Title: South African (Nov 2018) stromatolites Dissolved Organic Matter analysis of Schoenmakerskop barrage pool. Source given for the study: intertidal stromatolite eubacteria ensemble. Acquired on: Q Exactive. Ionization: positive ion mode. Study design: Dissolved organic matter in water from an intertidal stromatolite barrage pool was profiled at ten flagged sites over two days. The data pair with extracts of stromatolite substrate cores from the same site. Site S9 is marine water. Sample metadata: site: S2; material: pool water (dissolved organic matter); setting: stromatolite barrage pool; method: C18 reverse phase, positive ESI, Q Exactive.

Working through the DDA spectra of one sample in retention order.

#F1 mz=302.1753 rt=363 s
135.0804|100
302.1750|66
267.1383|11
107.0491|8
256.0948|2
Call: Ion formula C18H24NO3+; adduct and structure open. Class: Benzene and substituted derivatives. Confidence 1.00.
Assigned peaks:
107.0491 C7H7O+ (loss of C11H17NO2)
135.0804 C9H11O+ (loss of C9H13NO2)
267.1383 C18H19O2+ (loss of H2O + NH3)
302.1750 C18H24NO3+ precursor

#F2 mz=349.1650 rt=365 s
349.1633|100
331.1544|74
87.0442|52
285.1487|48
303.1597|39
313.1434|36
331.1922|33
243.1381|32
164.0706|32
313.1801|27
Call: Ion formula C19H25O6+; adduct and structure open. Confidence 1.00.
Assigned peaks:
87.0442 C4H7O2+
243.1381 C16H19O2+ (loss of C3H6O4)
285.1487 C18H21O3+ (loss of CH2O2 + H2O)
303.1597 C18H23O4+ (loss of CH2O2)
313.1434 C19H21O4+ (loss of 2 H2O)
331.1544 C19H23O5+ (loss of H2O)
349.1633 C19H25O6+ precursor

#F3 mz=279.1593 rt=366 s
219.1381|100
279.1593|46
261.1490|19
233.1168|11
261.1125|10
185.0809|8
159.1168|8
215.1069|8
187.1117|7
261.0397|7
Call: Ion formula C16H23O4+; adduct and structure open. Confidence 1.00.
Assigned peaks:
159.1168 C12H15+ (loss of C4H8O4)
185.0809 C9H13O4+ (loss of C7H10)
187.1117 C13H15O+ (loss of C3H8O3)
215.1069 C14H15O2+ (loss of C2H8O2)
219.1381 C14H19O2+ (loss of C2H4O2)
233.1168 C14H17O3+ (loss of C2H6O)
261.1490 C16H21O3+ (loss of H2O)
279.1593 C16H23O4+ precursor

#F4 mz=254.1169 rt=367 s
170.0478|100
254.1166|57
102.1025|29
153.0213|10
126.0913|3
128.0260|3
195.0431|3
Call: Proguanil, C11H16ClN5, [M+H]+, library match (level 2). SMILES CC(C)N=C(N)N=C(N)Nc1ccc(Cl)cc1.
Assigned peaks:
102.1025 C4H12N3+ (loss of C7H5ClN2)
128.0260 C6H7ClN+ (loss of C5H10N4)
153.0213 C7H6ClN2+ (loss of C4H11N3)
170.0478 C7H9ClN3+ (loss of C4H8N2)
195.0431 C8H8ClN4+ (loss of C3H9N)
254.1166 C11H17ClN5+ precursor

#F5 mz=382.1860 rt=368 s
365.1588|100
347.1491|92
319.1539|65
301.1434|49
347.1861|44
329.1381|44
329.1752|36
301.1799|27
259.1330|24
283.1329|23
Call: Likely formula C19H24O7 ([M+NH4]+, ion C19H28NO7+). Confidence 0.94.
Assigned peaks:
259.1330 C16H19O3+ (loss of C3H9NO4)
283.1329 C18H19O3+ (loss of CH9NO4)
301.1434 C18H21O4+ (loss of CH7NO3)
319.1539 C18H23O5+ (loss of CH5NO2)
329.1381 C19H21O5+ (loss of 2 H2O + NH3)
347.1491 C19H23O6+ (loss of H2O + NH3)
365.1588 C19H25O7+ (loss of NH3)

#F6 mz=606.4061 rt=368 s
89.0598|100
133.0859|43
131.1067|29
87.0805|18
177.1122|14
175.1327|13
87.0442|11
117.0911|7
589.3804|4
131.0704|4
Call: Likely formula C27H56O13 ([M+NH4]+, ion C27H60NO13+). Confidence 0.97.
Assigned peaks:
87.0442 C4H7O2+
87.0805 C5H11O+
89.0598 C4H9O2+
117.0911 C6H13O2+
131.1067 C7H15O2+
133.0859 C6H13O3+
175.1327 C9H19O3+
177.1122 C8H17O4+
Ranked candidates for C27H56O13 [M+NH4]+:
CCCOCCOCCOCCOCCOCCOCCOCCOCCOCCOCCOCCOCCO: 0.28
CC(C)OCCOCCOCCOCCOCCOCCOCCOCCOCCOCCOCCOCCO: 0.24
none of these: 0.48

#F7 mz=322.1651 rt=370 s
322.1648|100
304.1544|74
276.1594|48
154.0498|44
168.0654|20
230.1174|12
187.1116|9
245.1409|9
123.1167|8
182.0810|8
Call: Likely formula C17H23NO5 ([M+H]+, ion C17H24NO5+). Confidence 0.99.
Assigned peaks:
123.1167 C9H15+ (loss of C8H9NO5)
154.0498 C7H8NO3+ (loss of C10H16O2)
168.0654 C8H10NO3+ (loss of C9H14O2)
182.0810 C9H12NO3+ (loss of C8H12O2)
187.1116 C13H15O+ (loss of C4H9NO4)
230.1174 C14H16NO2+ (loss of C3H8O3)
245.1409 C15H19NO2+•
276.1594 C16H22NO3+ (loss of CH2O2)
304.1544 C17H22NO4+ (loss of H2O)
322.1648 C17H24NO5+ precursor

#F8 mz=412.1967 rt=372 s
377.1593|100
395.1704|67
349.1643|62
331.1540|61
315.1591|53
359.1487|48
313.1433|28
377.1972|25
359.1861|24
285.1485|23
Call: Likely formula C20H26O8 ([M+NH4]+, ion C20H30NO8+). Confidence 0.94.
Assigned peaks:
285.1485 C18H21O3+ (loss of C2H9NO5)
313.1433 C19H21O4+ (loss of CH9NO4)
315.1591 C19H23O4+ (loss of CH7NO4)
331.1540 C19H23O5+ (loss of CH7NO3)
349.1643 C19H25O6+ (loss of CH5NO2)
359.1487 C20H23O6+ (loss of 2 H2O + NH3)
377.1593 C20H25O7+ (loss of H2O + NH3)
395.1704 C20H27O8+ (loss of NH3)

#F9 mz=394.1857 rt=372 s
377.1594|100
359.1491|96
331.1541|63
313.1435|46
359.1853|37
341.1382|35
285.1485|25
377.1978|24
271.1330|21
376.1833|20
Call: Likely formula C20H24O7 ([M+NH4]+, ion C20H28NO7+). Confidence 0.97.
Assigned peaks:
271.1330 C17H19O3+ (loss of C3H9NO4)
285.1485 C18H21O3+ (loss of C2H7NO4)
313.1435 C19H21O4+ (loss of CH7NO3)
331.1541 C19H23O5+ (loss of CH5NO2)
341.1382 C20H21O5+ (loss of 2 H2O + NH3)
359.1491 C20H23O6+ (loss of H2O + NH3)
377.1594 C20H25O7+ (loss of NH3)

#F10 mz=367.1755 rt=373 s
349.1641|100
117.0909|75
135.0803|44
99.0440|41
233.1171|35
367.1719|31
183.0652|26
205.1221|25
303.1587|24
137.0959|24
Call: Likely formula C19H26O7 ([M+H]+, ion C19H27O7+). Confidence 0.97.
Assigned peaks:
99.0440 C5H7O2+
117.0909 C6H13O2+
135.0803 C9H11O+
137.0959 C9H13O+
183.0652 C9H11O4+ (loss of C10H16O3)
205.1221 C13H17O2+ (loss of C6H10O5)
233.1171 C14H17O3+ (loss of C5H10O4)
303.1587 C18H23O4+ (loss of CH2O2 + H2O)
349.1641 C19H25O6+ (loss of H2O)
367.1719 C19H27O7+ precursor

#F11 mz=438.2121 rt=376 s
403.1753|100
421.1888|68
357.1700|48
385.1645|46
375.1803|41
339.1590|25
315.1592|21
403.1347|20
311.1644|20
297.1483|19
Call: Likely formula C22H28O8 ([M+NH4]+, ion C22H32NO8+). Confidence 0.94.
Assigned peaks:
297.1483 C19H21O3+ (loss of C3H11NO5)
311.1644 C20H23O3+ (loss of C2H9NO5)
315.1592 C19H23O4+ (loss of C3H9NO4)
339.1590 C21H23O4+ (loss of CH9NO4)
357.1700 C21H25O5+ (loss of CH7NO3)
375.1803 C21H27O6+ (loss of CH5NO2)
385.1645 C22H25O6+ (loss of 2 H2O + NH3)
403.1753 C22H27O7+ (loss of H2O + NH3)

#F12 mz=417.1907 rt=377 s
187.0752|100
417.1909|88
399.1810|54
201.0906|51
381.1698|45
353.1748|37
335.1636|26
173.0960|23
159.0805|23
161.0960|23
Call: Likely formula C23H28O7 ([M+H]+, ion C23H29O7+). Confidence 0.77.
Assigned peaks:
159.0805 C11H11O+
161.0960 C11H13O+
173.0960 C12H13O+
187.0752 C12H11O2+
201.0906 C13H13O2+
335.1636 C22H23O3+ (loss of CH6O4)
353.1748 C22H25O4+ (loss of CH2O2 + H2O)
381.1698 C23H25O5+ (loss of 2 H2O)
399.1810 C23H27O6+ (loss of H2O)
417.1909 C23H29O7+ precursor

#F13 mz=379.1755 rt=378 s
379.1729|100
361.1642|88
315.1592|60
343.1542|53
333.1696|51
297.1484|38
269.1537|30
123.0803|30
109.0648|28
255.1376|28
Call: Ion formula C20H27O7+; adduct and structure open. Confidence 1.00.
Assigned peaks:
109.0648 C7H9O+
123.0803 C8H11O+
255.1376 C17H19O2+ (loss of C3H8O5)
269.1537 C18H21O2+ (loss of C2H6O5)
297.1484 C19H21O3+ (loss of CH6O4)
315.1592 C19H23O4+ (loss of CH2O2 + H2O)
333.1696 C19H25O5+ (loss of CH2O2)
343.1542 C20H23O5+ (loss of 2 H2O)
361.1642 C20H25O6+ (loss of H2O)
379.1729 C20H27O7+ precursor

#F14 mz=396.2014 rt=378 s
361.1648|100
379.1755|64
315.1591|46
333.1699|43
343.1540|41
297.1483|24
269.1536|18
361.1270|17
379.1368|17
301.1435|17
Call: Likely formula C20H26O7 ([M+NH4]+, ion C20H30NO7+). Confidence 0.97.
Assigned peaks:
269.1536 C18H21O2+ (loss of C2H9NO5)
297.1483 C19H21O3+ (loss of CH9NO4)
301.1435 C18H21O4+ (loss of C2H9NO3)
315.1591 C19H23O4+ (loss of CH7NO3)
333.1699 C19H25O5+ (loss of CH5NO2)
343.1540 C20H23O5+ (loss of 2 H2O + NH3)
361.1648 C20H25O6+ (loss of H2O + NH3)
379.1755 C20H27O7+ (loss of NH3)

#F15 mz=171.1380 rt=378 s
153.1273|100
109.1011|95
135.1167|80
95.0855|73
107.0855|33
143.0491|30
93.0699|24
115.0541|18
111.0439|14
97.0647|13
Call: Likely formula C10H18O2 ([M+H]+, ion C10H19O2+). Confidence 0.95.
Assigned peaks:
93.0699 C7H9+ (loss of C3H10O2)
95.0855 C7H11+ (loss of C3H8O2)
97.0647 C6H9O+ (loss of C4H10O)
107.0855 C8H11+ (loss of C2H8O2)
109.1011 C8H13+ (loss of C2H6O2)
135.1167 C10H15+ (loss of 2 H2O)
153.1273 C10H17O+ (loss of H2O)
Ranked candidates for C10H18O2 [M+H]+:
3-propan-2-ylheptane-2,6-dione, CC(=O)CCC(C(C)=O)C(C)C: 0.21
delta-Decalactone, CCCCCC1CCCC(=O)O1: 0.08
decane-2,9-dione, CC(=O)CCCCCCC(C)=O: 0.04
none of these: 0.67

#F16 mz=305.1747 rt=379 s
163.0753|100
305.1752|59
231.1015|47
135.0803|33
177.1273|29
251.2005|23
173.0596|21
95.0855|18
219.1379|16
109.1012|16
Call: Ion formula C18H25O4+; adduct and structure open. Confidence 0.99.
Assigned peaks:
95.0855 C7H11+
109.1012 C8H13+ (loss of C10H12O4)
135.0803 C9H11O+ (loss of C9H14O3)
163.0753 C10H11O2+ (loss of C8H14O2)
173.0596 C11H9O2+ (loss of C7H16O2)
177.1273 C12H17O+ (loss of C6H8O3)
219.1379 C14H19O2+ (loss of C4H6O2)
231.1015 C14H15O3+ (loss of C4H10O)
305.1752 C18H25O4+ precursor

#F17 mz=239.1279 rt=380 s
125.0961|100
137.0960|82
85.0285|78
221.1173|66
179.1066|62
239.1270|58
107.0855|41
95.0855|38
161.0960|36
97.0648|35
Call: Likely formula C13H18O4 ([M+H]+, ion C13H19O4+). Confidence 0.96.
Assigned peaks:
85.0285 C4H5O2+ (loss of C9H14O2)
95.0855 C7H11+ (loss of C6H8O4)
97.0648 C6H9O+ (loss of C7H10O3)
107.0855 C8H11+ (loss of C5H8O4)
125.0961 C8H13O+ (loss of C5H6O3)
137.0960 C9H13O+ (loss of C4H6O3)
161.0960 C11H13O+ (loss of C2H6O3)
179.1066 C11H15O2+ (loss of C2H4O2)
221.1173 C13H17O3+ (loss of H2O)
239.1270 C13H19O4+ precursor

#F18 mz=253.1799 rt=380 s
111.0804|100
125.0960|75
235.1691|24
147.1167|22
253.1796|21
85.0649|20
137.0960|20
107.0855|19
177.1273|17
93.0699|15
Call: Ion formula C15H25O3+; adduct and structure open. Confidence 1.00.
Assigned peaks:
85.0649 C5H9O+ (loss of C10H16O2)
93.0699 C7H9+ (loss of C8H16O3)
107.0855 C8H11+ (loss of C7H14O3)
111.0804 C7H11O+ (loss of C8H14O2)
125.0960 C8H13O+ (loss of C7H12O2)
137.0960 C9H13O+ (loss of C6H12O2)
147.1167 C11H15+ (loss of C4H10O3)
177.1273 C12H17O+ (loss of C3H8O2)
235.1691 C15H23O2+ (loss of H2O)
253.1796 C15H25O3+ precursor

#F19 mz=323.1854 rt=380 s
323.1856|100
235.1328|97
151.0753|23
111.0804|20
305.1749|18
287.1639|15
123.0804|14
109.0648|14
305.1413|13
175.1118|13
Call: Ion formula C18H27O5+; adduct and structure open. Confidence 1.00.
Assigned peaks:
109.0648 C7H9O+
111.0804 C7H11O+
123.0804 C8H11O+
151.0753 C9H11O2+ (loss of C9H16O3)
175.1118 C12H15O+ (loss of C6H12O4)
235.1328 C14H19O3+ (loss of C4H8O2)
287.1639 C18H23O3+ (loss of 2 H2O)
305.1749 C18H25O4+ (loss of H2O)
323.1856 C18H27O5+ precursor

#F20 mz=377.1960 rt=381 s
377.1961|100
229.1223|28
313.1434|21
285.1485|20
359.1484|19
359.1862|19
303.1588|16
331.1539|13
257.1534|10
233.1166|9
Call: Likely formula C21H28O6 ([M+H]+, ion C21H29O6+). Confidence 0.87.
Assigned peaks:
229.1223 C15H17O2+ (loss of C6H12O4)
233.1166 C14H17O3+ (loss of C7H12O3)
257.1534 C17H21O2+ (loss of C4H8O4)
285.1485 C18H21O3+ (loss of C3H8O3)
303.1588 C18H23O4+ (loss of C3H6O2)
313.1434 C19H21O4+ (loss of C2H8O2)
331.1539 C19H23O5+ (loss of C2H6O)
359.1862 C21H27O5+ (loss of H2O)
377.1961 C21H29O6+ precursor
